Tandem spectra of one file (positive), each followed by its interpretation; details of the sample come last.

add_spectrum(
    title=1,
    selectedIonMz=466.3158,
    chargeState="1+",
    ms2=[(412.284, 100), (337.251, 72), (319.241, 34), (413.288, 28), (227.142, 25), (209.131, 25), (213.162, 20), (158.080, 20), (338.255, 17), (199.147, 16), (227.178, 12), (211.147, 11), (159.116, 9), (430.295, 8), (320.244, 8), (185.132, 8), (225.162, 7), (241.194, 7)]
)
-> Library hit: glycocholic acid; C26H43NO6; [M+H]+; CC(CCC(=O)NCC(=O)O)C1CCC2C3C(O)CC4CC(O)CCC4(C)C3CC(O)C12C. RT 277 s.
Assigned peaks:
  158.080: C7H12NO3+ (piece *C(C)CCC(=O)NCC(=O)O)
  159.116: C12H15+
  185.132: C14H17+
  199.147: C15H19+
  209.131: C16H17+
  211.147: C16H19+
  213.162: C16H21+
  225.162: C17H21+
  227.142: C16H19O+
  227.178: C17H23+
  241.194: C18H25+
  319.241: C24H31+ loss of C2H13NO6
  337.251: C24H33O+ loss of C2H11NO5
  412.284: C26H38NO3+ loss of 3 H2O
  430.295: C26H40NO4+ loss of 2 H2O

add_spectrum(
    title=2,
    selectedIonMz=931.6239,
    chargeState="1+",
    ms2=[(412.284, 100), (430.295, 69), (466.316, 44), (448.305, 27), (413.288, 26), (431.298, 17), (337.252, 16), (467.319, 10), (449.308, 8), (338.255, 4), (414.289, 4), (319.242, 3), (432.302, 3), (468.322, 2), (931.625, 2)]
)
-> Ion formula C52H87N2O12+; adduct and structure open. Likely class: Steroids and steroid derivatives. (p = 1.00). RT 279 s.
Assigned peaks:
  337.252: C24H33O+
  412.284: C26H38NO3+
  430.295: C26H40NO4+
  448.305: C26H42NO5+
  466.316: C26H44NO6+
  931.625: C52H87N2O12+ precursor
Ranked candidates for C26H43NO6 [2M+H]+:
  glycocholic acid, CC(CCC(=O)NCC(=O)O)C1CCC2C3C(O)CC4CC(O)CCC4(C)C3CC(O)C12C (30%)
  not listed (70%)

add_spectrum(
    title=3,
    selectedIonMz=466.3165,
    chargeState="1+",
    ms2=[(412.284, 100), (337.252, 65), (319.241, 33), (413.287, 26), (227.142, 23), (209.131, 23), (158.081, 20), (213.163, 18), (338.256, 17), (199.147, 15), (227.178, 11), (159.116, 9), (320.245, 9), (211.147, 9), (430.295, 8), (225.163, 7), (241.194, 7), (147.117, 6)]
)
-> [M+H]+ of glycocholic acid (C26H43NO6); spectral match. CC(CCC(=O)NCC(=O)O)C1CCC2C3C(O)CC4CC(O)CCC4(C)C3CC(O)C12C. Class: Lipids and lipid-like molecules > Steroids and steroid derivatives. RT 280 s.
Assigned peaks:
  147.117: C11H15+
  158.081: C7H12NO3+ (piece *C(C)CCC(=O)NCC(=O)O)
  159.116: C12H15+
  199.147: C15H19+
  209.131: C16H17+
  211.147: C16H19+
  213.163: C16H21+
  225.163: C17H21+
  227.142: C16H19O+
  227.178: C17H23+
  241.194: C18H25+
  319.241: C24H31+ loss of C2H13NO6
  337.252: C24H33O+ loss of C2H11NO5
  412.284: C26H38NO3+ loss of 3 H2O
  430.295: C26H40NO4+ loss of 2 H2O

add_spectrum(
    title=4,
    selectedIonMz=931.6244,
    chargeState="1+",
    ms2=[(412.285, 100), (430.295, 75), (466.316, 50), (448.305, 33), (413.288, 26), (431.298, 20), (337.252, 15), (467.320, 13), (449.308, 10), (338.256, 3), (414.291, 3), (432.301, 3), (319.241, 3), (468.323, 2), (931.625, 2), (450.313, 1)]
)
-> Ion formula C52H87N2O12+; adduct and structure open. (p = 1.00). RT 280 s.
Assigned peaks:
  337.252: C24H33O+
  412.285: C26H38NO3+
  430.295: C26H40NO4+
  448.305: C26H42NO5+
  466.316: C26H44NO6+
  931.625: C52H87N2O12+ precursor

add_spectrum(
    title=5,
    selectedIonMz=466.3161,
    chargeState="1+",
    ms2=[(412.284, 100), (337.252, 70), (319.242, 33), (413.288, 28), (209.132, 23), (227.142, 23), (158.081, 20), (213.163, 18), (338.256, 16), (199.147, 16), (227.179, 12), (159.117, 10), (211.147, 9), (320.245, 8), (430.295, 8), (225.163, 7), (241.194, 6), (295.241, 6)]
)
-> [M+H]+ of glycocholic acid (C26H43NO6); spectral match. CC(CCC(=O)NCC(=O)O)C1CCC2C3C(O)CC4CC(O)CCC4(C)C3CC(O)C12C. Belongs to Lipids and lipid-like molecules / Steroids and steroid derivatives. RT 282 s.
Assigned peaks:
  158.081: C7H12NO3+ (piece *C(C)CCC(=O)NCC(=O)O)
  159.117: C12H15+
  199.147: C15H19+
  209.132: C16H17+
  211.147: C16H19+
  213.163: C16H21+
  225.163: C17H21+
  227.142: C16H19O+
  227.179: C17H23+
  241.194: C18H25+
  319.242: C24H31+ loss of C2H13NO6
  337.252: C24H33O+ loss of C2H11NO5
  412.284: C26H38NO3+ loss of 3 H2O
  430.295: C26H40NO4+ loss of 2 H2O

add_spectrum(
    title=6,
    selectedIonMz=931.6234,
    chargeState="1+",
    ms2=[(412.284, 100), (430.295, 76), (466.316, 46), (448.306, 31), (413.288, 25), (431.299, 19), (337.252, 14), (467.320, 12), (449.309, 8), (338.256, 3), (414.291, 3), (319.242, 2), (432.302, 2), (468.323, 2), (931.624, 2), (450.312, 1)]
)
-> Ion formula C52H87N2O12+; adduct and structure open. Likely class: Steroids and steroid derivatives. (p = 1.00). RT 282 s.
Assigned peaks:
  337.252: C24H33O+
  412.284: C26H38NO3+
  430.295: C26H40NO4+
  448.306: C26H42NO5+
  466.316: C26H44NO6+
  931.624: C52H87N2O12+ precursor

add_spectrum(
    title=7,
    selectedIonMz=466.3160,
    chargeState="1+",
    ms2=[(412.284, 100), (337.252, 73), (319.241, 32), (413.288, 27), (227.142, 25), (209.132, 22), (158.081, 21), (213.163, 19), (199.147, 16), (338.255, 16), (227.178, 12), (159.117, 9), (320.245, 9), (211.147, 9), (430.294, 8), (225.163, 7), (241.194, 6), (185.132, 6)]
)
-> [M+H]+, C26H43NO6, CC(CCC(=O)NCC(=O)O)C1CCC2C3C(O)CC4CC(O)CCC4(C)C3CC(O)C12C, glycocholic acid [level 2]. RT 283 s.
Assigned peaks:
  158.081: C7H12NO3+ (piece *C(C)CCC(=O)NCC(=O)O)
  159.117: C12H15+
  185.132: C14H17+
  199.147: C15H19+
  209.132: C16H17+
  211.147: C16H19+
  213.163: C16H21+
  225.163: C17H21+
  227.142: C16H19O+
  227.178: C17H23+
  241.194: C18H25+
  319.241: C24H31+ loss of C2H13NO6
  337.252: C24H33O+ loss of C2H11NO5
  412.284: C26H38NO3+ loss of 3 H2O
  430.294: C26H40NO4+ loss of 2 H2O

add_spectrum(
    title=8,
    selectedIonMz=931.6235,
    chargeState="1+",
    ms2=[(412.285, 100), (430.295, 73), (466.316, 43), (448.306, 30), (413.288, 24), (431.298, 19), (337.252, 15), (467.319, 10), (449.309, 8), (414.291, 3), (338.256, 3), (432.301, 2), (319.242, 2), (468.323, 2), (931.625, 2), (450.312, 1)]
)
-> Ion formula C52H87N2O12+; adduct and structure open. Likely class: Steroids and steroid derivatives. (p = 1.00). RT 284 s.
Assigned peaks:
  337.252: C24H33O+
  412.285: C26H38NO3+
  430.295: C26H40NO4+
  448.306: C26H42NO5+
  466.316: C26H44NO6+
  931.625: C52H87N2O12+ precursor

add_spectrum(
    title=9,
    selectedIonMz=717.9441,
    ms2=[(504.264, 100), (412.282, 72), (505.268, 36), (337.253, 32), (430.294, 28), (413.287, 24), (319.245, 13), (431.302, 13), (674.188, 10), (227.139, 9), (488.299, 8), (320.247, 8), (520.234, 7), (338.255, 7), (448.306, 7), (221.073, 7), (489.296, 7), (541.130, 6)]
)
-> Unassigned. RT 286 s.

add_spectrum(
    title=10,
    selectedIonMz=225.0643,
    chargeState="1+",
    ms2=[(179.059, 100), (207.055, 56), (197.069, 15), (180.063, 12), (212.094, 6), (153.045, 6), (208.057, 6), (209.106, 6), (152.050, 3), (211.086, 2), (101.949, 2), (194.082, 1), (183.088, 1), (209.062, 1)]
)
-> [M+H]+, C13H8N2O2, O=C(O)c1cccc2nc3ccccc3nc12, phenazine-1-carboxylic acid [level 2]. Class: Organoheterocyclic compounds / Diazanaphthalenes. RT 287 s.
Assigned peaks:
  152.050: C11H6N+ loss of C2H3NO2
  179.059: C12H7N2+ loss of CH2O2
  197.069: C12H9N2O+ loss of CO
  207.055: C13H7N2O+ loss of H2O

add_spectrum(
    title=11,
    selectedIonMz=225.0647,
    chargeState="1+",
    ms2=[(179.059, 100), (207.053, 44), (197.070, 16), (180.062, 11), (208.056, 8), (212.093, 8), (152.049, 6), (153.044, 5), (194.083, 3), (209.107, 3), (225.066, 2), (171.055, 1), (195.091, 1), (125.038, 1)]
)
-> Putatively phenazine-1-carboxylic acid (C13H8N2O2, [M+H]+): O=C(O)c1cccc2nc3ccccc3nc12. RT 288 s.
Assigned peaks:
  152.049: C11H6N+ loss of C2H3NO2
  171.055: C10H7N2O+ loss of C3H2O
  179.059: C12H7N2+ loss of CH2O2
  197.070: C12H9N2O+ loss of CO
  207.053: C13H7N2O+ loss of H2O
  225.066: C13H9N2O2+ precursor

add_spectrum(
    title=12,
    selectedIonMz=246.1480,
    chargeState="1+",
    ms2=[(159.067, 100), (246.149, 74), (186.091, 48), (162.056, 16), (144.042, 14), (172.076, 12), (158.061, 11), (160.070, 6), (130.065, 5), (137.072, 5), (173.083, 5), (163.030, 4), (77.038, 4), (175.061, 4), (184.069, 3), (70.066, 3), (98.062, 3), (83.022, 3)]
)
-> Ion C15H20NO2+, likely [M+H]+ of C15H19NO2; structure open. Likely class: Quinolines and derivatives. (p = 0.97). RT 292 s.
Assigned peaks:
  77.038: C6H5+ loss of C9H15NO2
  130.065: C9H8N+ loss of C6H12O2
  159.067: C10H9NO+•
  172.076: C11H10NO+ loss of C4H10O
  186.091: C12H12NO+ loss of C3H8O
  246.149: C15H20NO2+ precursor
Ranked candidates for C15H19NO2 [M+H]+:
  2-hexyl-1-hydroxyquinolin-4-one, CCCCCCc1cc(=O)c2ccccc2n1O (47%)
  not listed (53%)

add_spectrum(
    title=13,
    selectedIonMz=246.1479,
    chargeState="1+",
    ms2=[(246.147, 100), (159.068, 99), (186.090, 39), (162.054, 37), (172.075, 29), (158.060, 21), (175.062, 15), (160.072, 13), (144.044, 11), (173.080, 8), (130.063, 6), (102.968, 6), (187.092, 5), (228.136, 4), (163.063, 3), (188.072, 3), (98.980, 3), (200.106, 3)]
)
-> Ion C15H20NO2+, likely [M+H]+ of C15H19NO2; structure open. Likely class: Quinolines and derivatives. (p = 0.99). RT 295 s.
Assigned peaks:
  144.044: C9H6NO+ loss of C6H14O
  158.060: C10H8NO+ loss of C5H12O
  159.068: C10H9NO+•
  162.054: C9H8NO2+ loss of C6H12
  172.075: C11H10NO+ loss of C4H10O
  175.062: C10H9NO2+•
  186.090: C12H12NO+ loss of C3H8O
  228.136: C15H18NO+ loss of H2O
  246.147: C15H20NO2+ precursor
Ranked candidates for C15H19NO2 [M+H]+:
  2-hexyl-1-hydroxyquinolin-4-one, CCCCCCc1cc(=O)c2ccccc2n1O (47%)
  not listed (53%)

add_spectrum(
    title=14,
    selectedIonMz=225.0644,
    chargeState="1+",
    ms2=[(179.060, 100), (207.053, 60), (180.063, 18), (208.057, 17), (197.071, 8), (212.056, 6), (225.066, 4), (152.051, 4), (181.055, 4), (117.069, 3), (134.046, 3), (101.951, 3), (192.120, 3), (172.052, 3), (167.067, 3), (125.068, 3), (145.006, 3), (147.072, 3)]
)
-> phenazine-1-carboxylic acid, O=C(O)c1cccc2nc3ccccc3nc12; C13H8N2O2, [M+H]+. No standard was run. Likely class: Diazanaphthalenes. (p = 0.93). RT 297 s.
Assigned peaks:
  179.060: C12H7N2+ loss of CH2O2
  197.071: C12H9N2O+ loss of CO
  207.053: C13H7N2O+ loss of H2O
  225.066: C13H9N2O2+ precursor
Ranked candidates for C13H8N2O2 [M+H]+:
  phenazine-1-carboxylic acid, O=C(O)c1cccc2nc3ccccc3nc12 (93%)
  not listed (7%)

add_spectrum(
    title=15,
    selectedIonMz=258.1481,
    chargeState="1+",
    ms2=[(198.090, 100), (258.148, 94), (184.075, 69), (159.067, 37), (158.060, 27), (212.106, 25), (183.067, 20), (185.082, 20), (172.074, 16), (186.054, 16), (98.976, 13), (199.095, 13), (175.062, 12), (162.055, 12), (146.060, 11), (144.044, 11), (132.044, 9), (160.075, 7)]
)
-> Level 3: related to the [M+H]+ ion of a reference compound, CCCCCC=CCc1c(C)c(O)c2ccccc2[n+]1[O-], with -C2H4 (-28.0313 Da). 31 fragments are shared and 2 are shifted. Ion C16H20NO2+, neutral C16H19NO2. The link is tentative. RT 308 s.
Assigned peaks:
  132.044: C8H6NO+ loss of C8H14O
  144.044: C9H6NO+ loss of C7H14O
  146.060: C9H8NO+ loss of C7H12O
  158.060: C10H8NO+ loss of C6H12O
  159.067: C10H9NO+•
  160.075: C10H10NO+ loss of C6H10O
  162.055: C9H8NO2+ loss of C7H12
  172.074: C11H10NO+ loss of C5H10O
  175.062: C10H9NO2+•
  183.067: C12H9NO+•
  184.075: C12H10NO+ loss of C4H10O
  185.082: C12H11NO+•
  186.054: C11H8NO2+ loss of C5H12
  198.090: C13H12NO+ loss of C3H8O
  212.106: C14H14NO+ loss of C2H6O
  258.148: C16H20NO2+ precursor

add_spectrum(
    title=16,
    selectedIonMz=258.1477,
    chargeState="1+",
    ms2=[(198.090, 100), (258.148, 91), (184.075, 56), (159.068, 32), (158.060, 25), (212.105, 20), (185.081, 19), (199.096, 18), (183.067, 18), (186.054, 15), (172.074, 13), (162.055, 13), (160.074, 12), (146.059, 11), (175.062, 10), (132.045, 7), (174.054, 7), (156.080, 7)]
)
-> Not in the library, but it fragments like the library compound (CCCCCC=CCc1c(C)c(O)c2ccccc2[n+]1[O-]) offset by -28.0313 = -C2H4. (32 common, 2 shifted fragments) Formula C16H19NO2, [M+H]+. Treat the relationship as a lead only. RT 309 s.
Assigned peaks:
  132.045: C8H6NO+ loss of C8H14O
  146.059: C9H8NO+ loss of C7H12O
  156.080: C11H10N+ loss of C5H10O2
  158.060: C10H8NO+ loss of C6H12O
  159.068: C10H9NO+•
  162.055: C9H8NO2+ loss of C7H12
  172.074: C11H10NO+ loss of C5H10O
  174.054: C10H8NO2+ loss of C6H12
  175.062: C10H9NO2+•
  183.067: C12H9NO+•
  184.075: C12H10NO+ loss of C4H10O
  186.054: C11H8NO2+ loss of C5H12
  198.090: C13H12NO+ loss of C3H8O
  212.105: C14H14NO+ loss of C2H6O
  258.148: C16H20NO2+ precursor

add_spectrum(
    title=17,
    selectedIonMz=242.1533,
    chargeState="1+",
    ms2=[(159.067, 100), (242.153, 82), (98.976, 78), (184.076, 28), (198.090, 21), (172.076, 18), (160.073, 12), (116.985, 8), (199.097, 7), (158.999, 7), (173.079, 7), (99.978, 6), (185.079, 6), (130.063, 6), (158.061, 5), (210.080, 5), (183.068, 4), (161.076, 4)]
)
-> Ion formula C16H20NO+; adduct and structure open. Likely class: Quinolines and derivatives. (p = 0.94). RT 310 s.
Assigned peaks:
  158.061: C10H8NO+ loss of C6H12
  159.067: C10H9NO+•
  172.076: C11H10NO+ loss of C5H10
  184.076: C12H10NO+ loss of C4H10
  198.090: C13H12NO+ loss of C3H8
  242.153: C16H20NO+ precursor

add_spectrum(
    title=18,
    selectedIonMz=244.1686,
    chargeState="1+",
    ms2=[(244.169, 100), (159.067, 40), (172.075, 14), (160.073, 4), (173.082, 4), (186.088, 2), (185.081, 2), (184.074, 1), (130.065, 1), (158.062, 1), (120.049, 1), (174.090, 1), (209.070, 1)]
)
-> HHQ, CCCCCCCc1cc(=O)c2ccccc2[nH]1; C16H21NO, [M+H]+. No standard was run. (p = 1.00). RT 313 s.
Assigned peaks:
  159.067: C10H9NO+•
  172.075: C11H10NO+ (piece *CCc1cc(=O)c2ccccc2[nH]1)
  244.169: C16H22NO+ precursor
Ranked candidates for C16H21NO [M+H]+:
  HHQ, CCCCCCCc1cc(=O)c2ccccc2[nH]1 (100%)
  not listed (0%)

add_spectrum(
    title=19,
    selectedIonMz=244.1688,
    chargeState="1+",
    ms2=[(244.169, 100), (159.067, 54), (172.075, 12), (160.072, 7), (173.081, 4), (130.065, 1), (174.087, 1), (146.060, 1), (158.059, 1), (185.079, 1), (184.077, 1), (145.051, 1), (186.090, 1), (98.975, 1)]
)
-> HHQ, CCCCCCCc1cc(=O)c2ccccc2[nH]1; C16H21NO, [M+H]+. No standard was run. Likely class: Quinolines and derivatives. (p = 1.00). RT 314 s.
Assigned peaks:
  159.067: C10H9NO+•
  172.075: C11H10NO+ (piece *CCc1cc(=O)c2ccccc2[nH]1)
  244.169: C16H22NO+ precursor
Ranked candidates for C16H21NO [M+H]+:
  HHQ, CCCCCCCc1cc(=O)c2ccccc2[nH]1 (100%)
  not listed (0%)

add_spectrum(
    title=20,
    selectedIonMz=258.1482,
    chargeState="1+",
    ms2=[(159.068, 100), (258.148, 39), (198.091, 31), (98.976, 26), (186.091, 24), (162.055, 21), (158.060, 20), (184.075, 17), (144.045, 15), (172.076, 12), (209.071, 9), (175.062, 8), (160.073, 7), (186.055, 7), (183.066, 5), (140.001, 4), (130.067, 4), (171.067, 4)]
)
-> Ion C16H20NO2+, likely [M+H]+ of C16H19NO2; structure open. Likely class: Quinolines and derivatives. (p = 0.86). RT 315 s.
Assigned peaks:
  144.045: C9H6NO+ loss of C7H14O
  158.060: C10H8NO+ loss of C6H12O
  159.068: C10H9NO+•
  162.055: C9H8NO2+ loss of C7H12
  184.075: C12H10NO+ loss of C4H10O
  186.055: C11H8NO2+ loss of C5H12
  186.091: C12H12NO+ loss of C4H8O
  198.091: C13H12NO+ loss of C3H8O
  258.148: C16H20NO2+ precursor
Ranked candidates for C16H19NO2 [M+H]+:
  CCCCCC=Cc1cc(=O)c2ccccc2n1O (in silico) (13%)
  3-[(E)-hept-2-enyl]-1-hydroxyquinolin-4-one, CCCCC=CCc1cn(O)c2ccccc2c1=O (9%)
  not listed (78%)

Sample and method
Organism or sample type: Pseudomonas aeruginosa
Instrument: impact
Study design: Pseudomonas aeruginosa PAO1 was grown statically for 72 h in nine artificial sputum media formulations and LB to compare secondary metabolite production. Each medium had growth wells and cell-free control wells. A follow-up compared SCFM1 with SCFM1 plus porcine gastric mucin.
Medium: SCFM3 artificial sputum medium
Porcine gastric mucin % w/v: 0.5
Strain: PAO1
Time: 72 h
Setting: static 24-well plate, 37 C
Data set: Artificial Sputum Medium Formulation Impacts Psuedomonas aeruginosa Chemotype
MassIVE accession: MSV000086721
